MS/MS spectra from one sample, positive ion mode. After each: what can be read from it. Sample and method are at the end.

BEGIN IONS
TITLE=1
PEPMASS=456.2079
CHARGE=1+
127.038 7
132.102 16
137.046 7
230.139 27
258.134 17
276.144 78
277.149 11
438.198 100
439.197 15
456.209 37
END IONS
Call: C18H34NO12+; most likely C18H33NO12 as [M+H]+. No structure assigned. Elutes at 0.4 min.
Peak formulas, by exact mass: 456.209 C18H34NO12+ precursor; 438.198 C18H32NO11+ (loss of H2O); 276.144 C12H22NO6+; 258.134 C12H20NO5+; 230.139 C11H20NO4+; 132.102 C6H14NO2+
Chance of each structure for C18H33NO12 [M+H]+: 0.30 CC(C)CC(NCC1(O)OCC(O)C(OC2OC(CO)C(O)C(O)C2O)C1O)C(=O)O; 0.20 CC(C)CC(NCC1(O)OC(CO)C(OC2OC(CO)C(O)C(O)C2O)C1O)C(=O)O; 0.50 not listed

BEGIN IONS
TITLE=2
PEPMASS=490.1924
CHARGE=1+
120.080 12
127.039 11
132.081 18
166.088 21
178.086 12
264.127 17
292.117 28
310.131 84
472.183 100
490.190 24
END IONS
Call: C21H32NO12+; most likely C21H31NO12 as [M+H]+. No structure assigned. Elutes at 0.9 min.
Peak formulas, by exact mass: 490.190 C21H32NO12+ precursor; 472.183 C21H30NO11+ (loss of H2O); 292.117 C15H18NO5+; 178.086 C10H12NO2+; 132.081 C9H10N+; 127.039 C6H7O3+
Chance of each structure for C21H31NO12 [M+H]+: 0.30 O=C(O)C(Cc1ccccc1)NCC1(O)OCC(O)C(OC2OC(CO)C(O)C(O)C2O)C1O; 0.05 O=C(O)C(Cc1ccccc1)NCC1(O)OC(CO)C(OC2OC(CO)C(O)C(O)C2O)C1O (in silico); 0.65 not listed

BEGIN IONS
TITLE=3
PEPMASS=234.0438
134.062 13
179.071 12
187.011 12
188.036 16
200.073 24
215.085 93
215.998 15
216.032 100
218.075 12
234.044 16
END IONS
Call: Not annotated. Elutes at 1.1 min.

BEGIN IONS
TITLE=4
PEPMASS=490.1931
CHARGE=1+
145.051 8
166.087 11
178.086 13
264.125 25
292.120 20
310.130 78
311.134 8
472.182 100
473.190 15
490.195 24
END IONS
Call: C21H32NO12+; most likely C21H31NO12 as [M+H]+. No structure assigned. Elutes at 1.3 min.
Peak formulas, by exact mass: 490.195 C21H32NO12+ precursor; 473.190 C21H31NO11+•; 472.182 C21H30NO11+ (loss of H2O); 310.130 C15H20NO6+; 292.120 C15H18NO5+; 178.086 C10H12NO2+; 166.087 C9H12NO2+
Chance of each structure for C21H31NO12 [M+H]+: 0.30 O=C(O)C(Cc1ccccc1)NCC1(O)OCC(O)C(OC2OC(CO)C(O)C(O)C2O)C1O; 0.05 O=C(O)C(Cc1ccccc1)NCC1(O)OC(CO)C(OC2OC(CO)C(O)C(O)C2O)C1O (in silico); 0.65 not listed

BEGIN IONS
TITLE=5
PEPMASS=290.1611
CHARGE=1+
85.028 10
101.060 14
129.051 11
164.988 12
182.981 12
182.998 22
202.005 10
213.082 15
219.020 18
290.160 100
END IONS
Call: [M+H]+ of CAR 6:1;O2, C13H23NO6 (rule-based lipid annotation). Elutes at 1.4 min.
Peak formulas, by exact mass: 290.160 C13H24NO6+ precursor; 101.060 C5H9O2+; 85.028 C4H5O2+

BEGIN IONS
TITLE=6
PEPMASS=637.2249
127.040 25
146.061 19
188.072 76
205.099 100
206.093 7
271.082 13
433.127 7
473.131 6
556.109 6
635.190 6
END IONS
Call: Unknown. Elutes at 2.0 min.

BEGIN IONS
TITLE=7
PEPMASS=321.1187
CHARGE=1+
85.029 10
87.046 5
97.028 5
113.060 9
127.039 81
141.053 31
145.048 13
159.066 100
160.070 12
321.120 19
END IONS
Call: C13H21O9+; most likely C13H20O9 as [M+H]+. No structure assigned. Elutes at 2.2 min.
Peak formulas, by exact mass: 321.120 C13H21O9+ precursor; 159.066 C7H11O4+; 127.039 C6H7O3+; 113.060 C6H9O2+; 97.028 C5H5O2+; 85.029 C4H5O2+
Chance of each structure for C13H20O9 [M+H]+: 0.16 COC1=CC(=O)OC(C)C1OC1OC(CO)C(O)C(O)C1O (in silico); 0.84 not listed

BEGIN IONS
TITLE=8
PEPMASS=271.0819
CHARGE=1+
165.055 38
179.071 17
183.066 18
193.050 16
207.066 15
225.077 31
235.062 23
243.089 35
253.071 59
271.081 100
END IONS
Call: Composition C12H15O7+; not identified further. Elutes at 2.6 min.
Peak formulas, by exact mass: 271.081 C12H15O7+ precursor; 253.071 C12H13O6+ (loss of H2O); 235.062 C12H11O5+ (loss of 2 H2O); 225.077 C11H13O5+ (loss of CH2O2); 207.066 C11H11O4+ (loss of CH2O2 + H2O); 193.050 C10H9O4+ (loss of C2H6O3); 183.066 C9H11O4+ (loss of C3H4O3); 179.071 C10H11O3+ (loss of C2H4O4); 165.055 C9H9O3+

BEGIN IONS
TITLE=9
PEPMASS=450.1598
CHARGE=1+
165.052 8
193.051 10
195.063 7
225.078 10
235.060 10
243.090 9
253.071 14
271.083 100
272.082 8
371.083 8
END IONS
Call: Composition C18H28NO12+; not identified further. Elutes at 2.6 min.
Peak formulas, by exact mass: 271.083 C15H13NO4+•; 253.071 C12H13O6+; 235.060 C12H11O5+; 225.078 C14H11NO2+•; 193.051 C10H9O4+

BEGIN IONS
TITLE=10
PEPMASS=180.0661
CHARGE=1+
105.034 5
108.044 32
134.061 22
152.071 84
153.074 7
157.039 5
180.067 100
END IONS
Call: Composition C9H10NO3+; not identified further. Elutes at 2.8 min.
Peak formulas, by exact mass: 180.067 C9H10NO3+ precursor; 152.071 C8H10NO2+ (loss of CO); 134.061 C8H8NO+ (loss of CH2O2); 108.044 C6H6NO+ (loss of C3H4O2); 105.034 C7H5O+ (loss of C2H5NO2)

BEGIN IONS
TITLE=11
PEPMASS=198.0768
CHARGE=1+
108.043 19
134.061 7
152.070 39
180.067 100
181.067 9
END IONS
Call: C9H12NO4+; most likely C9H11NO4 as [M+H]+. No structure assigned. Elutes at 2.8 min.
Peak formulas, by exact mass: 180.067 C9H10NO3+ (loss of H2O); 152.070 C8H10NO2+ (loss of CH2O2)
Chance of each structure for C9H11NO4 [M+H]+: 0.07 2-[2-formyl-5-(hydroxymethyl)pyrrol-1-yl]propanoic acid, CC(C(=O)O)n1c(C=O)ccc1CO (in silico); 0.04 alapyridaine, CC(C(=O)[O-])[n+]1cc(O)ccc1CO; 0.89 not listed

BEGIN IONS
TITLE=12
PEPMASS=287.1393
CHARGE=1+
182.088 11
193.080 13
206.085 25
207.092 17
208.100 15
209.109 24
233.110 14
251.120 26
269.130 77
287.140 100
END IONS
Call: C16H19N2O3+; most likely C16H18N2O3 as [M+H]+. No structure assigned. Class: Harmala alkaloids. Elutes at 3.6 min.
Peak formulas, by exact mass: 287.140 C16H19N2O3+ precursor; 269.130 C16H17N2O2+ (loss of H2O); 251.120 C16H15N2O+ (loss of 2 H2O); 208.100 C14H12N2+•; 207.092 C14H11N2+ (loss of C2H8O3); 206.085 C14H10N2+•
Chance of each structure for C16H18N2O3 [M+H]+: 0.07 5-(9H-pyrido[3,4-b]indol-1-yl)pentane-1,2,5-triol, OCC(O)CCC(O)c1nccc2c1[nH]c1ccccc12 (in silico); 0.05 CC(C(O)CO)C(O)c1nccc2c1[nH]c1ccccc12 (in silico); 0.03 OCC(O)C(O)CCc1nccc2c1[nH]c1ccccc12 (in silico); 0.85 not listed

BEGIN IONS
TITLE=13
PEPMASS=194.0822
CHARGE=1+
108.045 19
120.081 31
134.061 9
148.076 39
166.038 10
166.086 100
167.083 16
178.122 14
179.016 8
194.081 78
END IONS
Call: Composition C10H12NO3+; not identified further. Elutes at 3.7 min.
Peak formulas, by exact mass: 194.081 C10H12NO3+ precursor; 166.086 C9H12NO2+ (loss of CO); 148.076 C9H10NO+ (loss of CH2O2); 134.061 C8H8NO+ (loss of C2H4O2); 120.081 C8H10N+ (loss of C2H2O3); 108.045 C6H6NO+ (loss of C4H6O2)

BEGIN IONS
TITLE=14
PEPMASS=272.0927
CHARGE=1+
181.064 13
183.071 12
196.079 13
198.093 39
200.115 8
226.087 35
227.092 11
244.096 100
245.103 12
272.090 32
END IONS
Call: Composition C15H14NO4+; not identified further. Elutes at 3.8 min.
Peak formulas, by exact mass: 272.090 C15H14NO4+ precursor; 244.096 C14H14NO3+ (loss of CO); 226.087 C14H12NO2+ (loss of CH2O2); 181.064 C13H9O+ (loss of C2H5NO3)

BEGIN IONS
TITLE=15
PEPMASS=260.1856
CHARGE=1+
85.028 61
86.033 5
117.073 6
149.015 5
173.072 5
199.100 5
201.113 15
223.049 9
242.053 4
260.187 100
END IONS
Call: Composition C13H26NO4+; not identified further. Class: Fatty Acyls. Elutes at 4.0 min.
Peak formulas, by exact mass: 260.187 C13H26NO4+ precursor; 201.113 C10H17O4+ (loss of C3H9N); 85.028 C4H5O2+

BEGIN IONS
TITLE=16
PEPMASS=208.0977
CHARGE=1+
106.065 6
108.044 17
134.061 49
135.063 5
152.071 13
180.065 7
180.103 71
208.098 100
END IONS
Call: Composition C11H14NO3+; not identified further. Elutes at 4.1 min.
Peak formulas, by exact mass: 208.098 C11H14NO3+ precursor; 180.103 C10H14NO2+ (loss of CO); 152.071 C8H10NO2+ (loss of C3H4O); 134.061 C8H8NO+ (loss of C3H6O2); 108.044 C6H6NO+; 106.065 C7H8N+

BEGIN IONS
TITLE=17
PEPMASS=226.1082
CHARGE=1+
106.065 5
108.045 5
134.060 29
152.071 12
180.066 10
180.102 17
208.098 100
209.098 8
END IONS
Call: C11H16NO4+; most likely C11H15NO4 as [M+H]+. No structure assigned. Elutes at 4.1 min.
Peak formulas, by exact mass: 208.098 C11H14NO3+ (loss of H2O); 180.102 C10H14NO2+ (loss of CH2O2); 180.066 C9H10NO3+ (loss of C2H6O); 152.071 C8H10NO2+ (loss of C3H6O2); 134.060 C8H8NO+ (loss of C3H8O3); 108.045 C6H6NO+; 106.065 C7H8N+
Chance of each structure for C11H15NO4 [M+H]+: 0.15 CCOC(=O)C(C)n1c(C=O)ccc1CO (in silico); 0.85 not listed

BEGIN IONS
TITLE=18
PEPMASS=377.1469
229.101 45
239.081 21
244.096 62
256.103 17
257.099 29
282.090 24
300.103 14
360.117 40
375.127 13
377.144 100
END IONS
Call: No annotation. Elutes at 4.2 min.

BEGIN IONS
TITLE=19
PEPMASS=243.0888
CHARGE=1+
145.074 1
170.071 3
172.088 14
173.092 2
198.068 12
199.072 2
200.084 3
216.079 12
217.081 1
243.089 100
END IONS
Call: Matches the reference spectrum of lumichrome. Formula C12H10N4O2, ion [M+H]+, structure Cc1cc2nc3[nH]c(=O)[nH]c(=O)c3nc2cc1C. Belongs to Organoheterocyclic compounds / Pteridines and derivatives. Elutes at 4.4 min.
Peak formulas, by exact mass: 243.089 C12H11N4O2+ precursor; 172.088 C10H10N3+ (loss of C2HNO2); 170.071 C10H8N3+ (loss of C2H3NO2)

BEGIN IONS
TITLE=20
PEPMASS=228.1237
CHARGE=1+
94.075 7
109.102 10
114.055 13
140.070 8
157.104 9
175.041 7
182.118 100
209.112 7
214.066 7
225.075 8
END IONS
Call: Composition C11H18NO4+; not identified further. Class: Carboxylic acids and derivatives. Elutes at 4.5 min.
Peak formulas, by exact mass: 182.118 C10H16NO2+ (loss of CH2O2); 140.070 C7H10NO2+ (loss of C4H8O2); 114.055 C5H8NO2+

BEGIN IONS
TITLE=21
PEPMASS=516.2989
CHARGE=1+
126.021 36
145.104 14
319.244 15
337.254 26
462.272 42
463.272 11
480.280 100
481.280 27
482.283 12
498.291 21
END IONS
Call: Composition C26H46NO7S+; not identified further. Class: Steroids and steroid derivatives. Elutes at 4.8 min.
Peak formulas, by exact mass: 498.291 C26H44NO6S+ (loss of H2O); 480.280 C26H42NO5S+ (loss of 2 H2O); 463.272 C23H43O7S+ (loss of C3H3N); 337.254 C24H33O+; 319.244 C24H31+; 145.104 C8H17S+
Chance of each structure for C26H45NO7S [M+H]+: 0.14 taurohyocholic acid, CC(CCC(=O)NCCS(=O)(=O)O)C1CCC2C3C(O)C(O)C4CC(O)CCC4(C)C3CCC12C; 0.08 CC(CCC(=O)NCCS(=O)(=O)O)C1CCC2C3(O)CCC4CC(O)CCC4(C)C3CC(O)C12C; 0.78 not listed

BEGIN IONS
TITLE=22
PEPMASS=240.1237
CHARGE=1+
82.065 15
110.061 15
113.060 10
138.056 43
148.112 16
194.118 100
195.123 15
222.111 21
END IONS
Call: C12H18NO4+; most likely C12H17NO4 as [M+H]+. No structure assigned. Elutes at 4.8 min.
Peak formulas, by exact mass: 194.118 C11H16NO2+ (loss of CH2O2); 148.112 C10H14N+ (loss of C2H4O4); 138.056 C7H8NO2+; 113.060 C6H9O2+; 110.061 C6H8NO+; 82.065 C5H8N+

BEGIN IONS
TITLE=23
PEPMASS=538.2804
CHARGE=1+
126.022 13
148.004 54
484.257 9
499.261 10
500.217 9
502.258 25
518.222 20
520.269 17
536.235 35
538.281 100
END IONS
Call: C26H45NNaO7S+; most likely C26H45NO7S as [M+Na]+. No structure assigned. Class: Steroids and steroid derivatives. Elutes at 5.0 min.
Peak formulas, by exact mass: 538.281 C26H45NNaO7S+ precursor; 520.269 C26H43NNaO6S+ (loss of H2O); 126.022 C2H8NO3S+
Chance of each structure for C26H45NO7S [M+Na]+: 0.07 taurohyocholic acid, CC(CCC(=O)NCCS(=O)(=O)O)C1CCC2C3C(O)C(O)C4CC(O)CCC4(C)C3CCC12C; 0.04 CC(CCC(=O)NCCS(=O)(=O)O)C1CCC2C3(O)CCC4CC(O)CCC4(C)C3CC(O)C12C; 0.89 not listed

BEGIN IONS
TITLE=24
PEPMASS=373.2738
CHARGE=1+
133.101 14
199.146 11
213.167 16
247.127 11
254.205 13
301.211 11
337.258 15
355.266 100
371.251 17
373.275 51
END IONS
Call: Composition C24H37O3+; not identified further. Class: Steroids and steroid derivatives. Elutes at 5.7 min.
Peak formulas, by exact mass: 373.275 C24H37O3+ precursor; 355.266 C24H35O2+ (loss of H2O); 133.101 C10H13+

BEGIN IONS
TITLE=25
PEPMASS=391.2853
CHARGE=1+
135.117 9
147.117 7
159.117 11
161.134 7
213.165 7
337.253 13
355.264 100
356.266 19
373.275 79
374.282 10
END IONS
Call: Composition C24H39O4+; not identified further. Class: Steroids and steroid derivatives. Elutes at 6.0 min.
Peak formulas, by exact mass: 374.282 C24H38O3+•; 373.275 C24H37O3+ (loss of H2O); 355.264 C24H35O2+ (loss of 2 H2O); 337.253 C24H33O+ (loss of 3 H2O); 159.117 C12H15+; 147.117 C11H15+; 135.117 C10H15+

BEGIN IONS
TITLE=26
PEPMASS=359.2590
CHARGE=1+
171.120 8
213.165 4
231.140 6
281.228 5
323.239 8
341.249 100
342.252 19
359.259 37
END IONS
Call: Composition C23H35O3+; not identified further. Class: Steroids and steroid derivatives. Elutes at 6.1 min.
Peak formulas, by exact mass: 359.259 C23H35O3+ precursor; 341.249 C23H33O2+ (loss of H2O); 281.228 C21H29+ (loss of C2H6O3); 213.165 C16H21+

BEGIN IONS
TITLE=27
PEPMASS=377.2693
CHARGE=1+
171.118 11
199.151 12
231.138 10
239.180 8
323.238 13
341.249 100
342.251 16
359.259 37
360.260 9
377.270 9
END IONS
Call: Composition C23H37O4+; not identified further. Class: Steroids and steroid derivatives. Elutes at 6.1 min.
Peak formulas, by exact mass: 377.270 C23H37O4+ precursor; 359.259 C23H35O3+ (loss of H2O); 341.249 C23H33O2+ (loss of 2 H2O); 323.238 C23H31O+ (loss of 3 H2O); 231.138 C15H19O2+; 171.118 C13H15+

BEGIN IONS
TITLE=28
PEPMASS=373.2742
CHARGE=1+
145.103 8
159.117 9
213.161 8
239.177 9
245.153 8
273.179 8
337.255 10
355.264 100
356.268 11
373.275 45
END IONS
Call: Composition C24H37O3+; not identified further. Class: Steroids and steroid derivatives. Elutes at 6.6 min.
Peak formulas, by exact mass: 373.275 C24H37O3+ precursor; 355.264 C24H35O2+ (loss of H2O); 337.255 C24H33O+ (loss of 2 H2O); 245.153 C16H21O2+; 159.117 C12H15+

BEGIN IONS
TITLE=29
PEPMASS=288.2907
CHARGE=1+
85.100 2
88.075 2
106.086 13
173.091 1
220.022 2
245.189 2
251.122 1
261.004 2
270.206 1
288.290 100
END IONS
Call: Composition C17H38NO2+; not identified further. Elutes at 6.6 min.
Peak formulas, by exact mass: 288.290 C17H38NO2+ precursor; 106.086 C4H12NO2+; 88.075 C4H10NO+
Chance of each structure for C17H34O2 [M+NH4]+: 0.26 Methyl hexadecanoate, CCCCCCCCCCCCCCCC(=O)OC; 0.16 FA 17:0, CCCCCCCCCCCCCCCCC(=O)O; 0.58 not listed

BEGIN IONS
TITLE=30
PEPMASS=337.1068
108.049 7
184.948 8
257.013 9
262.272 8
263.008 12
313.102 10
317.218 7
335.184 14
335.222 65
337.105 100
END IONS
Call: No confident match or formula. Elutes at 7.2 min.

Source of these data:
Organism: Mus musculus
Acquired on: Bruker impact HD (Q-TOF)
Preparation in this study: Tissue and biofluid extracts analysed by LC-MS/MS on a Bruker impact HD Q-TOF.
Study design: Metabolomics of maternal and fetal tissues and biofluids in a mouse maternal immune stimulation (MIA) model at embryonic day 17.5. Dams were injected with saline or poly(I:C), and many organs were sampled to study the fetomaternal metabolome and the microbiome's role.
Time: embryonic day 17.5
Treatment: saline (vehicle control)
Material: maternal liver
Data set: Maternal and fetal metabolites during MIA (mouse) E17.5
